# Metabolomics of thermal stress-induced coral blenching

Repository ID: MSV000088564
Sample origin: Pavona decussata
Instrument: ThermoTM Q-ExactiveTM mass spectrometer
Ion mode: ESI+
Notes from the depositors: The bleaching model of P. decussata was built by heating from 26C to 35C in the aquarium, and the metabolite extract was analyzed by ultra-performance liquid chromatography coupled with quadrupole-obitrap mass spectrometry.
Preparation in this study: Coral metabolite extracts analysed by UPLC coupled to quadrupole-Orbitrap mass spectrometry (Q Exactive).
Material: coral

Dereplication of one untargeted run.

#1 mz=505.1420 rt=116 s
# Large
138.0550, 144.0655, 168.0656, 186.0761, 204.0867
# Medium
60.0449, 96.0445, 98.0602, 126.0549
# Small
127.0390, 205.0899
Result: Ion formula C16H30N2O14P+; adduct and structure open. (p = 0.97).
Peak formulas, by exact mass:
  60.0449 C2H6NO+
  96.0445 C5H6NO+
  98.0602 C5H8NO+
  126.0549 C6H8NO2+
  138.0550 C7H8NO2+
  144.0655 C6H10NO3+
  168.0656 C8H10NO3+
  186.0761 C8H12NO4+
  204.0867 C8H14NO5+

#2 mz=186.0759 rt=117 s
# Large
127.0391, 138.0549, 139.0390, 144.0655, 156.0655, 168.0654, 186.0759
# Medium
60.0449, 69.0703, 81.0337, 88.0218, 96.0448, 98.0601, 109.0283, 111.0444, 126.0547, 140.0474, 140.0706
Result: Ion formula C8H12NO4+; adduct and structure open. (p = 1.00).
Peak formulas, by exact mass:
  60.0449 C2H6NO+ (C6H6O3 lost)
  69.0703 C5H9+ (C3H3NO4 lost)
  81.0337 C5H5O+ (C3H7NO3 lost)
  96.0448 C5H6NO+ (C3H6O3 lost)
  98.0601 C5H8NO+ (C3H4O3 lost)
  109.0283 C6H5O2+ (C2H7NO2 lost)
  111.0444 C6H7O2+ (C2H5NO2 lost)
  126.0547 C6H8NO2+ (C2H4O2 lost)
  127.0391 C6H7O3+ (C2H5NO lost)
  138.0549 C7H8NO2+ (CH4O2 lost)
  139.0390 C7H7O3+ (CH5NO lost)
  140.0474 C7H8O3+•
  140.0706 C7H10NO2+ (CH2O2 lost)
  144.0655 C6H10NO3+ (C2H2O lost)
  156.0655 C7H10NO3+ (CH2O lost)
  168.0654 C8H10NO3+ (H2O lost)
  186.0759 C8H12NO4+ precursor

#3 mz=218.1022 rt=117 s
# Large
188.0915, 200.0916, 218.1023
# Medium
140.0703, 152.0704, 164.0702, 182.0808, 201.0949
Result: Ion C9H16NO5+, likely [M+H]+ of C9H15NO5; structure open. (p = 0.72).
Chance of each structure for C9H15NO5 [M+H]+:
  20% COC1=C(NCO)CC(O)(CO)CC1=O (in silico)
  5% O=C1CCC2(CO)C(O)C(O)C(O)CN12
  75% other
Peak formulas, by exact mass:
  140.0703 C7H10NO2+ (C2H6O3 lost)
  152.0704 C8H10NO2+ (CH6O3 lost)
  164.0702 C9H10NO2+ (3 H2O lost)
  182.0808 C9H12NO3+ (2 H2O lost)
  188.0915 C8H14NO4+ (CH2O lost)
  200.0916 C9H14NO4+ (H2O lost)
  218.1023 C9H16NO5+ precursor

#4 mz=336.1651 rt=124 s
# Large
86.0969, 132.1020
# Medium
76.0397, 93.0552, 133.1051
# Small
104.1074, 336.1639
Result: Best ion formula, uncertain: C14H26NO8+. This ion alone may not settle the call. (p = 0.69).
Peak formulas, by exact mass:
  76.0397 C2H6NO2+
  86.0969 C5H12N+
  93.0552 C3H9O3+
  104.1074 C5H14NO+
  132.1020 C6H14NO2+
  336.1639 C14H26NO8+ precursor

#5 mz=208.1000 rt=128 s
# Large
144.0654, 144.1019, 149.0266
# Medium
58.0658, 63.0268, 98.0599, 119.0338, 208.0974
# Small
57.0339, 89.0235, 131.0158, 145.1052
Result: Best ion formula, uncertain: C8H18NO3S+. (p = 0.75).
Chance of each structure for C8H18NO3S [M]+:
  6% CS(=O)CCC(C(=O)O)[N+](C)(C)C (in silico)
  4% CSOC(CC(=O)O)C[N+](C)(C)C (in silico)
  90% other
Peak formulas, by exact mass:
  58.0658 C3H8N+ (C5H10O3S lost)
  63.0268 C2H7S+ (C6H11NO3 lost)
  98.0599 C5H8NO+ (C3H10O2S lost)
  131.0158 C5H7O2S+ (C3H11NO lost)
  144.0654 C6H10NO3+ (C2H8S lost)
  144.1019 C7H14NO2+ (CH4OS lost)
  149.0266 C5H9O3S+ (C3H9N lost)

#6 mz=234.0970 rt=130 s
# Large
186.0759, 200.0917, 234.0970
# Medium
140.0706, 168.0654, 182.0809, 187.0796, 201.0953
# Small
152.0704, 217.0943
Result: Ion C9H16NO6+, likely [M+H]+ of C9H15NO6; structure open. (p = 0.76).
Peak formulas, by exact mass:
  140.0706 C7H10NO2+ (C2H6O4 lost)
  152.0704 C8H10NO2+ (CH6O4 lost)
  168.0654 C8H10NO3+ (CH6O3 lost)
  186.0759 C8H12NO4+ (CH4O2 lost)
  234.0970 C9H16NO6+ precursor

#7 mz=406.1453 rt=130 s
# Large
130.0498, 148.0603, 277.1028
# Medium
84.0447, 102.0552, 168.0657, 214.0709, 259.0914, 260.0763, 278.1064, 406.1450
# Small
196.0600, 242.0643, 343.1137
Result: Ion formula C15H24N3O10+; adduct and structure open. Likely class: Carboxylic acids and derivatives. (p = 1.00).
Peak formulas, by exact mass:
  84.0447 C4H6NO+
  102.0552 C4H8NO2+
  130.0498 C5H8NO3+
  148.0603 C5H10NO4+
  168.0657 C8H10NO3+
  214.0709 C9H12NO5+ (C6H12N2O5 lost)
  260.0763 C10H14NO7+ (C5H10N2O3 lost)
  277.1028 C10H17N2O7+ (C5H7NO3 lost)
  406.1450 C15H24N3O10+ precursor

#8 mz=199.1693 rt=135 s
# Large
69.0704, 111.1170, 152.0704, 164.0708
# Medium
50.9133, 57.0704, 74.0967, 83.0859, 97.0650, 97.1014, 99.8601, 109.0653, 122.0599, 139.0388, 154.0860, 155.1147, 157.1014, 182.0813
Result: Ion formula C12H23O2+; adduct and structure open. (p = 0.97).
Peak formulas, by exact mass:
  57.0704 C4H9+ (C8H14O2 lost)
  69.0704 C5H9+ (C7H14O2 lost)
  83.0859 C6H11+ (C6H12O2 lost)
  97.0650 C6H9O+ (C6H14O lost)
  97.1014 C7H13+ (C5H10O2 lost)
  109.0653 C7H9O+ (C5H14O lost)
  111.1170 C8H15+ (C4H8O2 lost)

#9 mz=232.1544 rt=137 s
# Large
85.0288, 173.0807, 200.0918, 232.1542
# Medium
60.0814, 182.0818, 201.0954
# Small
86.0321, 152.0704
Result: Fragments are those of a acylcarnitine. Mass fits CAR 4:0, C11H21NO4, as [M+H]+. Branching and the place of the chain on the backbone are not determined.
Peak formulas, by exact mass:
  60.0814 C3H10N+ (C8H12O4 lost)
  85.0288 C4H5O2+ (C7H17NO2 lost)
  152.0704 C8H10NO2+ (C3H12O2 lost)
  173.0807 C8H13O4+ (C3H9N lost)
  232.1542 C11H22NO4+ precursor

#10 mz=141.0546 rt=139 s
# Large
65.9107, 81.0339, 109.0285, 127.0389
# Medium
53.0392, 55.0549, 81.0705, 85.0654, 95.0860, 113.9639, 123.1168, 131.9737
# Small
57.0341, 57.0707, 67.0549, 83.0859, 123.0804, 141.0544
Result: Ion formula C7H9O3+; adduct and structure open. (p = 1.00).
Chance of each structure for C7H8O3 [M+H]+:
  3% COCc1ccc(C=O)o1
  3% methyl 2-oxabicyclo[3.1.0]hex-3-ene-4-carboxylate, COC(=O)C1=COC2CC12
  3% methyl 2-methyl-3-oxocyclobutene-1-carboxylate, COC(=O)C1=C(C)C(=O)C1
  3% methyl 5-oxocyclopentene-1-carboxylate, COC(=O)C1=CCCC1=O
  88% other
Peak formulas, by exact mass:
  53.0392 C4H5+ (C3H4O3 lost)
  55.0549 C4H7+ (C3H2O3 lost)
  57.0341 C3H5O+ (C4H4O2 lost)
  57.0707 C4H9+ (C3O3 lost)
  67.0549 C5H7+ (C2H2O3 lost)
  81.0339 C5H5O+ (C2H4O2 lost)
  85.0654 C5H9O+ (C2O2 lost)
  109.0285 C6H5O2+ (CH4O lost)
  127.0389 C6H7O3+ (CH2 lost)
  141.0544 C7H9O3+ precursor

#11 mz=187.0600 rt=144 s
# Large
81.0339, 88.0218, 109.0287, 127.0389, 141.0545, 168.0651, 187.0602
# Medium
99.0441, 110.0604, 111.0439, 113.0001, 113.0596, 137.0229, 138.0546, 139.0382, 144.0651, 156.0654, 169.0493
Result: Ion C8H11O5+, likely [M+H]+ of C8H10O5; structure open. (p = 0.93).
Peak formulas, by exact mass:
  81.0339 C5H5O+ (C3H6O4 lost)
  99.0441 C5H7O2+ (C3H4O3 lost)
  109.0287 C6H5O2+ (C2H6O3 lost)
  111.0439 C6H7O2+ (C2H4O3 lost)
  113.0596 C6H9O2+ (C2H2O3 lost)
  127.0389 C6H7O3+ (C2H4O2 lost)
  137.0229 C7H5O3+ (CH6O2 lost)
  141.0545 C7H9O3+ (CH2O2 lost)
  169.0493 C8H9O4+ (H2O lost)
  187.0602 C8H11O5+ precursor

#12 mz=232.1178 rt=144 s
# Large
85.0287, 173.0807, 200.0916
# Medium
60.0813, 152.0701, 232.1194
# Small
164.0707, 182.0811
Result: Ion formula C10H18NO5+; adduct and structure open. (p = 0.98).
Peak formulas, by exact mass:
  60.0813 C3H10N+ (C7H8O5 lost)
  85.0287 C4H5O2+ (C6H13NO3 lost)
  152.0701 C8H10NO2+ (C2H8O3 lost)
  173.0807 C8H13O4+ (C2H5NO lost)
  182.0811 C9H12NO3+ (CH6O2 lost)
  200.0916 C9H14NO4+ (CH4O lost)
  232.1194 C10H18NO5+ precursor

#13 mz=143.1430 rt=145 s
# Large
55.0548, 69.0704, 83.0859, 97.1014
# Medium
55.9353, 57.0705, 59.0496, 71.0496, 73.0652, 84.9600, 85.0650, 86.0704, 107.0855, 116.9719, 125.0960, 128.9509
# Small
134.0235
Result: Ion C9H19O+, likely [M+H]+ of C9H18O; structure open. (p = 0.98).
Peak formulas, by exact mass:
  55.0548 C4H7+ (C5H12O lost)
  57.0705 C4H9+ (C5H10O lost)
  59.0496 C3H7O+ (C6H12 lost)
  69.0704 C5H9+ (C4H10O lost)
  71.0496 C4H7O+ (C5H12 lost)
  73.0652 C4H9O+ (C5H10 lost)
  83.0859 C6H11+ (C3H8O lost)
  85.0650 C5H9O+ (C4H10 lost)
  97.1014 C7H13+ (C2H6O lost)

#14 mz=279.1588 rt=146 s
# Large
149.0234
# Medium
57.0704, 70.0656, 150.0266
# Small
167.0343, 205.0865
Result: [M+H]+, C16H22O4, CC(C)COC(=O)c1ccccc1C(=O)OCC(C)C, Diisobutyl phthalate [level 2] Alternative with the same formula: Dibutyl phthalate (CCCCOC(=O)c1ccccc1C(=O)OCCCC).
Peak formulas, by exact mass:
  57.0704 C4H9+
  149.0234 C8H5O3+ (C8H18O lost)
  167.0343 C8H7O4+ (C8H16 lost)
  205.0865 C12H13O3+ (C4H10O lost)

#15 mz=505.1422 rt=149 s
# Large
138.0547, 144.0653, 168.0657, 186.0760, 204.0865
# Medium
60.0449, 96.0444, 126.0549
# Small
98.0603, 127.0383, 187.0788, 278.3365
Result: Ion C16H30N2O14P+, likely [M+H]+ of C16H29N2O14P; structure open. (p = 0.96).
Chance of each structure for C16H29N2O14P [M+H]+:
  22% CC(=O)NC1C(OP(=O)(O)OC2OC(CO)C(O)C(O)C2NC(C)=O)OC(CO)C(O)C1O
  78% other
Peak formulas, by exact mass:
  60.0449 C2H6NO+
  96.0444 C5H6NO+
  98.0603 C5H8NO+
  126.0549 C6H8NO2+
  138.0547 C7H8NO2+
  144.0653 C6H10NO3+
  168.0657 C8H10NO3+
  186.0760 C8H12NO4+
  204.0865 C8H14NO5+

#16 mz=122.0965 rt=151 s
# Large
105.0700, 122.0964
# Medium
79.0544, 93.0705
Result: Ion formula C8H12N+; adduct and structure open. (p = 1.00).
Peak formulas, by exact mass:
  79.0544 C6H7+ (C2H5N lost)
  93.0705 C7H9+ (CH3N lost)
  105.0700 C8H9+ (NH3 lost)
  122.0964 C8H12N+ precursor

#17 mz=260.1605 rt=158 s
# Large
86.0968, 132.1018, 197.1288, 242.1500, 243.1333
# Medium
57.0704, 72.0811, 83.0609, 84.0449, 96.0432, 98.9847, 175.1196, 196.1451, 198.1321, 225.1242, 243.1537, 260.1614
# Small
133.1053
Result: Ion C11H22N3O4+, likely [M+H]+ of C11H21N3O4; structure open. (p = 0.96).
Chance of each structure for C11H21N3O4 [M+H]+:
  10% Gln-Ile, CCC(C)C(NC(=O)C(N)CCC(N)=O)C(=O)O
  6% Gln-Leu, CC(C)CC(NC(=O)C(N)CCC(N)=O)C(=O)O
  84% other
Peak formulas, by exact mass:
  57.0704 C4H9+
  72.0811 C4H10N+ (C7H12N2O4 lost)
  83.0609 C4H7N2+ (C7H15NO4 lost)
  84.0449 C4H6NO+ (C7H16N2O3 lost)
  86.0968 C5H12N+ (C6H10N2O4 lost)
  132.1018 C6H14NO2+ (C5H8N2O2 lost)
  196.1451 C10H18N3O+ (CH2O2 + H2O lost)
  197.1288 C10H17N2O2+ (CH5NO2 lost)
  225.1242 C11H17N2O3+ (H2O + NH3 lost)
  242.1500 C11H20N3O3+ (H2O lost)
  260.1614 C11H22N3O4+ precursor

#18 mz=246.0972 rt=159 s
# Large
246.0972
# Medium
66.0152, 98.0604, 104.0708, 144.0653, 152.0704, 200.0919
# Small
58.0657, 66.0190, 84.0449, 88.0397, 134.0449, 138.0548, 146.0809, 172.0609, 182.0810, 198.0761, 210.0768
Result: Ion formula C10H16NO6+; adduct and structure open. (p = 0.99).
Peak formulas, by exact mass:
  58.0657 C3H8N+ (C7H8O6 lost)
  84.0449 C4H6NO+ (C6H10O5 lost)
  88.0397 C3H6NO2+ (C7H10O4 lost)
  98.0604 C5H8NO+ (C5H8O5 lost)
  104.0708 C4H10NO2+ (C6H6O4 lost)
  134.0449 C4H8NO4+ (C6H8O2 lost)
  138.0548 C7H8NO2+ (C3H8O4 lost)
  144.0653 C6H10NO3+ (C4H6O3 lost)
  146.0809 C6H12NO3+ (C4H4O3 lost)
  152.0704 C8H10NO2+ (C2H6O4 lost)
  172.0609 C7H10NO4+ (C3H6O2 lost)
  182.0810 C9H12NO3+ (CH2O2 + H2O lost)
  198.0761 C9H12NO4+ (CH4O2 lost)
  200.0919 C9H14NO4+ (CH2O2 lost)
  210.0768 C10H12NO4+ (2 H2O lost)
  246.0972 C10H16NO6+ precursor

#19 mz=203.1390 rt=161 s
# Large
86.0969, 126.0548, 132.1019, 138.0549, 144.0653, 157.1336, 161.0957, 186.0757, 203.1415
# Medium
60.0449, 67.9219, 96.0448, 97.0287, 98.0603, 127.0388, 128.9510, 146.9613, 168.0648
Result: Ion C9H19N2O3+, likely [M+H]+ of C9H18N2O3; structure open. Likely class: Carboxylic acids and derivatives. (p = 0.95).
Chance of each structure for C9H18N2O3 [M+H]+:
  21% Ala-Leu, CC(C)CC(NC(=O)C(C)N)C(=O)O
  7% Ala-Ile, CCC(C)C(NC(=O)C(C)N)C(=O)O
  72% other
Peak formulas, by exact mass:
  60.0449 C2H6NO+ (C7H13NO2 lost)
  86.0969 C5H12N+ (C4H7NO3 lost)
  96.0448 C5H6NO+ (C4H13NO2 lost)
  97.0287 C5H5O2+ (C4H14N2O lost)
  98.0603 C5H8NO+ (C4H11NO2 lost)
  126.0548 C6H8NO2+ (C3H11NO lost)
  132.1019 C6H14NO2+ (C3H5NO lost)
  144.0653 C6H10NO3+ (C3H9N lost)
  157.1336 C8H17N2O+ (CH2O2 lost)
  203.1415 C9H19N2O3+ precursor

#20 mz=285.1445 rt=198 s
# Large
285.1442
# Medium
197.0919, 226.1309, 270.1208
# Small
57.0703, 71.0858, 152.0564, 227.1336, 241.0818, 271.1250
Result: Best structure, with high confidence: Palythene, CC=CNC1=C(OC)C(=NCC(=O)O)CC(O)(CO)C1 (C13H20N2O5, [M+H]+). Likely class: Carboxylic acids and derivatives. (p = 0.95).
Chance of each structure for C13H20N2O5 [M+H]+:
  95% Palythene, CC=CNC1=C(OC)C(=NCC(=O)O)CC(O)(CO)C1
  5% other
Peak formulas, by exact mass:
  57.0703 C4H9+
  71.0858 C5H11+
  152.0564 C4H10NO5+ (C9H11N lost)
  197.0919 C9H13N2O3+ (C4H8O2 lost)
  226.1309 C11H18N2O3+•
  241.0818 C10H13N2O5+ (C3H8 lost)
  270.1208 C12H18N2O5+•
  285.1442 C13H21N2O5+ precursor
